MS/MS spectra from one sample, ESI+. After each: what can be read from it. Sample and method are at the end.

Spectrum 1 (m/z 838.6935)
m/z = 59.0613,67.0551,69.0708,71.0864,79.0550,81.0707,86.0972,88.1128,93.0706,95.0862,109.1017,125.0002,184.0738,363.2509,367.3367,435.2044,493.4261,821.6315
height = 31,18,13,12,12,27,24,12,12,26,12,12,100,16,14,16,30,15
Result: The ion is best explained as C53H92NO6+. Eluted at 911 s.
Peak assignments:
  67.0551 C5H7+
  69.0708 C5H9+
  71.0864 C5H11+
  79.0550 C6H7+
  81.0707 C6H9+
  86.0972 C5H12N+
  88.1128 C5H14N+
  93.0706 C7H9+
  95.0862 C7H11+
  109.1017 C8H13+
  367.3367 C27H43+
  493.4261 C31H57O4+

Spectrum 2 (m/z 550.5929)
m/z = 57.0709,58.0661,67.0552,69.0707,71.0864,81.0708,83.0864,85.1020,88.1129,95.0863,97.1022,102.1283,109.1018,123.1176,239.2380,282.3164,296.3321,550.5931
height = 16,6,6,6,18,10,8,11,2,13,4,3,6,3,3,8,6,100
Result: The ion is C37H76NO+. Eluted at 994 s.
Peak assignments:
  57.0709 C4H9+
  58.0661 C3H8N+
  67.0552 C5H7+
  69.0707 C5H9+
  71.0864 C5H11+
  81.0708 C6H9+
  83.0864 C6H11+
  85.1020 C6H13+
  88.1129 C5H14N+
  95.0863 C7H11+
  97.1022 C7H13+
  102.1283 C6H16N+
  109.1018 C8H13+
  123.1176 C9H15+
  239.2380 C16H31O+
  282.3164 C19H40N+
  296.3321 C20H42N+
  550.5931 precursor

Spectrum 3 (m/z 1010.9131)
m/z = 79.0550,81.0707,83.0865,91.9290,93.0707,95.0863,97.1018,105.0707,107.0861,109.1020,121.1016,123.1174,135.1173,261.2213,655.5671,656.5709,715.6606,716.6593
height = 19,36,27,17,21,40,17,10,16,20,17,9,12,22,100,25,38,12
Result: triacylglycerol; TG 62:5; C65H116O6; [M+NH4]+. Eluted at 1046 s.
Peak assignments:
  79.0550 C6H7+
  81.0707 C6H9+
  83.0865 C6H11+
  93.0707 C7H9+
  95.0863 C7H11+
  97.1018 C7H13+
  105.0707 C8H9+
  107.0861 C8H11+
  109.1020 C8H13+
  121.1016 C9H13+
  123.1174 C9H15+
  135.1173 C10H15+
  261.2213 C18H29O+
  655.5671 C43H75O4+
  715.6606 C47H87O4+
  716.6593 C46H86NO4+

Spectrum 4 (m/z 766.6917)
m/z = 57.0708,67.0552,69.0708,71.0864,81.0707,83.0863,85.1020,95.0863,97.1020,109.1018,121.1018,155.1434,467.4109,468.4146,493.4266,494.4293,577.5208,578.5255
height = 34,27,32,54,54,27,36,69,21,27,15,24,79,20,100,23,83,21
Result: [M+NH4]+ of TG 44:1, C47H88O6 (rule-based lipid annotation). Eluted at 946 s.
Peak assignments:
  57.0708 C4H9+
  67.0552 C5H7+
  69.0708 C5H9+
  71.0864 C5H11+
  81.0707 C6H9+
  83.0863 C6H11+
  85.1020 C6H13+
  95.0863 C7H11+
  97.1020 C7H13+
  109.1018 C8H13+
  121.1018 C9H13+
  155.1434 C10H19O+
  467.4109 C29H55O4+
  493.4266 C31H57O4+
  577.5208 C37H69O4+

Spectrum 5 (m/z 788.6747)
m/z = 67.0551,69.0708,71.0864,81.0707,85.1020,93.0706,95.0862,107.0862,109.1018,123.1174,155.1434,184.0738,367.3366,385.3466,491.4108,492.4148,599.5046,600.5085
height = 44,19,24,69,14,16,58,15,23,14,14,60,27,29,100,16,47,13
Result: triacylglycerol; TG 46:4; C49H86O6; [M+NH4]+. Eluted at 906 s.
Peak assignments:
  67.0551 C5H7+
  69.0708 C5H9+
  71.0864 C5H11+
  81.0707 C6H9+
  85.1020 C6H13+
  93.0706 C7H9+
  95.0862 C7H11+
  107.0862 C8H11+
  109.1018 C8H13+
  123.1174 C9H15+
  155.1434 C10H19O+
  367.3366 C27H43+
  385.3466 C27H45O+
  491.4108 C31H55O4+
  599.5046 C39H67O4+

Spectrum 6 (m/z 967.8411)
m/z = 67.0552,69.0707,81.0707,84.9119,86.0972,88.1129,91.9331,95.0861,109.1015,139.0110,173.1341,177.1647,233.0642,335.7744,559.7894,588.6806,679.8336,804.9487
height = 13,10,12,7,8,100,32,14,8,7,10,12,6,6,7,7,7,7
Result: The ion is C61H111N2O6+. Another ion of the same compound would help confirm this. Eluted at 1002 s.
Peak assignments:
  67.0552 C5H7+
  69.0707 C5H9+
  81.0707 C6H9+
  86.0972 C5H12N+
  88.1129 C5H14N+
  95.0861 C7H11+
  109.1015 C8H13+
  173.1341 C13H17+
  177.1647 C13H21+

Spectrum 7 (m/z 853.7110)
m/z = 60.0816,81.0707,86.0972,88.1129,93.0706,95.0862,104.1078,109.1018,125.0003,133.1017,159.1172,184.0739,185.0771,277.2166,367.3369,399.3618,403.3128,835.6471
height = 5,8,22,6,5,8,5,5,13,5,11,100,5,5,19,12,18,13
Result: Formula only (level 4): ion C50H98N2O6P+; adduct uncertain. Eluted at 911 s.
Peak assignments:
  60.0816 C3H10N+
  81.0707 C6H9+
  86.0972 C5H12N+
  88.1129 C5H14N+
  93.0706 C7H9+
  95.0862 C7H11+
  104.1078 C5H14NO+
  109.1018 C8H13+
  125.0003 C2H6O4P+
  133.1017 C10H13+
  159.1172 C12H15+
  277.2166 C18H29O2+
  367.3369 C27H43+

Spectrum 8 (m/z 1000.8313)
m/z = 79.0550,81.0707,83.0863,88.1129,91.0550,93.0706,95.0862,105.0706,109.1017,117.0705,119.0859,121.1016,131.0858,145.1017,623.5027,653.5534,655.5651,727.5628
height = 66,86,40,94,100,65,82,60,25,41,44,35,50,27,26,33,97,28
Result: The ion is C65H110NO6+. Likely class: Glycerolipids. Eluted at 983 s.
Peak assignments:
  79.0550 C6H7+
  81.0707 C6H9+
  83.0863 C6H11+
  91.0550 C7H7+
  93.0706 C7H9+
  95.0862 C7H11+
  105.0706 C8H9+
  109.1017 C8H13+
  117.0705 C9H9+
  119.0859 C9H11+
  121.1016 C9H13+
  131.0858 C10H11+
  145.1017 C11H13+
  653.5534 C43H73O4+

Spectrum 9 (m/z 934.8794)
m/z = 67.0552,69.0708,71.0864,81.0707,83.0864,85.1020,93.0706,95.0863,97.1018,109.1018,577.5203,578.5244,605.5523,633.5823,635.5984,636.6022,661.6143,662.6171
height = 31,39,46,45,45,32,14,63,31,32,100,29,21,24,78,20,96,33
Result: Level 3: TG 56:1 | C59H112O6 | [M+NH4]+. Eluted at 1060 s.
Peak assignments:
  67.0552 C5H7+
  69.0708 C5H9+
  71.0864 C5H11+
  81.0707 C6H9+
  83.0864 C6H11+
  85.1020 C6H13+
  93.0706 C7H9+
  95.0863 C7H11+
  97.1018 C7H13+
  109.1018 C8H13+
  577.5203 C37H69O4+
  605.5523 C39H73O4+
  633.5823 C41H77O4+
  635.5984 C41H79O4+
  661.6143 C43H81O4+

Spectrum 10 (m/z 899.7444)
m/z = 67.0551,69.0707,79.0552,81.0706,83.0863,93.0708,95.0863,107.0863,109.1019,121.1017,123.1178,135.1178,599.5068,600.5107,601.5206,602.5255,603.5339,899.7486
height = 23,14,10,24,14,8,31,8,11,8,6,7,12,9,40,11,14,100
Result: Best ion formula, uncertain: C55H104KO6+. Eluted at 1027 s.
Peak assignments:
  67.0551 C5H7+
  69.0707 C5H9+
  79.0552 C6H7+
  81.0706 C6H9+
  83.0863 C6H11+
  93.0708 C7H9+
  95.0863 C7H11+
  107.0863 C8H11+
  109.1019 C8H13+
  121.1017 C9H13+
  123.1178 C9H15+
  135.1178 C10H15+
  601.5206 C39H69O4+
  899.7486 precursor

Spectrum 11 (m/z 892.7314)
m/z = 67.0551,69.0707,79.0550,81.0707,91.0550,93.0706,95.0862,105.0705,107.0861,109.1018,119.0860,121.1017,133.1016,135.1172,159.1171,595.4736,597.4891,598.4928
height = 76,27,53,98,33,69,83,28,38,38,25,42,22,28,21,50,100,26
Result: Ion C57H98NO6+, likely [M+NH4]+ of C57H94O6; structure open. Likely class: Glycerolipids. Eluted at 917 s.
Peak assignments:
  67.0551 C5H7+
  69.0707 C5H9+
  79.0550 C6H7+
  81.0707 C6H9+
  91.0550 C7H7+
  93.0706 C7H9+
  95.0862 C7H11+
  105.0705 C8H9+
  107.0861 C8H11+
  109.1018 C8H13+
  119.0860 C9H11+
  121.1017 C9H13+
  133.1016 C10H13+
  135.1172 C10H15+
  159.1171 C12H15+
  595.4736 C39H63O4+
  597.4891 C39H65O4+

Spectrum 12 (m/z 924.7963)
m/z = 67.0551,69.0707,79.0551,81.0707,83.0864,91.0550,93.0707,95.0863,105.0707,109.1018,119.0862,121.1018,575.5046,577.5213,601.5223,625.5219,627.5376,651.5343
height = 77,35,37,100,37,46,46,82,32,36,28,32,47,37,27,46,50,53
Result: Best ion formula, uncertain: C59H106NO6+. Eluted at 981 s.
Peak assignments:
  67.0551 C5H7+
  69.0707 C5H9+
  79.0551 C6H7+
  81.0707 C6H9+
  83.0864 C6H11+
  91.0550 C7H7+
  93.0707 C7H9+
  95.0863 C7H11+
  105.0707 C8H9+
  109.1018 C8H13+
  119.0862 C9H11+
  121.1018 C9H13+
  575.5046 C37H67O4+
  577.5213 C37H69O4+
  601.5223 C39H69O4+
  625.5219 C41H69O4+
  627.5376 C41H71O4+
  651.5343 C43H71O4+

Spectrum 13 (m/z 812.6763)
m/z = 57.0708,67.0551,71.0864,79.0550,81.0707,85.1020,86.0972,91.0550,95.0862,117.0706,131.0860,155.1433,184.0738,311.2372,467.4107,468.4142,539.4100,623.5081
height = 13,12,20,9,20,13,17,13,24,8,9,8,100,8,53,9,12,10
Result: The ion is best explained as C51H90NO6+. Eluted at 910 s.
Peak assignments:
  57.0708 C4H9+
  67.0551 C5H7+
  71.0864 C5H11+
  79.0550 C6H7+
  81.0707 C6H9+
  85.1020 C6H13+
  86.0972 C5H12N+
  91.0550 C7H7+
  95.0862 C7H11+
  117.0706 C9H9+
  131.0860 C10H11+
  155.1433 C10H19O+
  311.2372 C22H31O+
  467.4107 C29H55O4+
  539.4100 C35H55O4+
  623.5081 C41H67O4+

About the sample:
Organism: Homo sapiens
MS platform: Q-Exactive
Preparation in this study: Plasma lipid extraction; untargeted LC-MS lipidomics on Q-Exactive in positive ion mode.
Method: positive mode LC-MS, Q-Exactive
Clinical group: early-stage lung cancer
Material: plasma
Dataset: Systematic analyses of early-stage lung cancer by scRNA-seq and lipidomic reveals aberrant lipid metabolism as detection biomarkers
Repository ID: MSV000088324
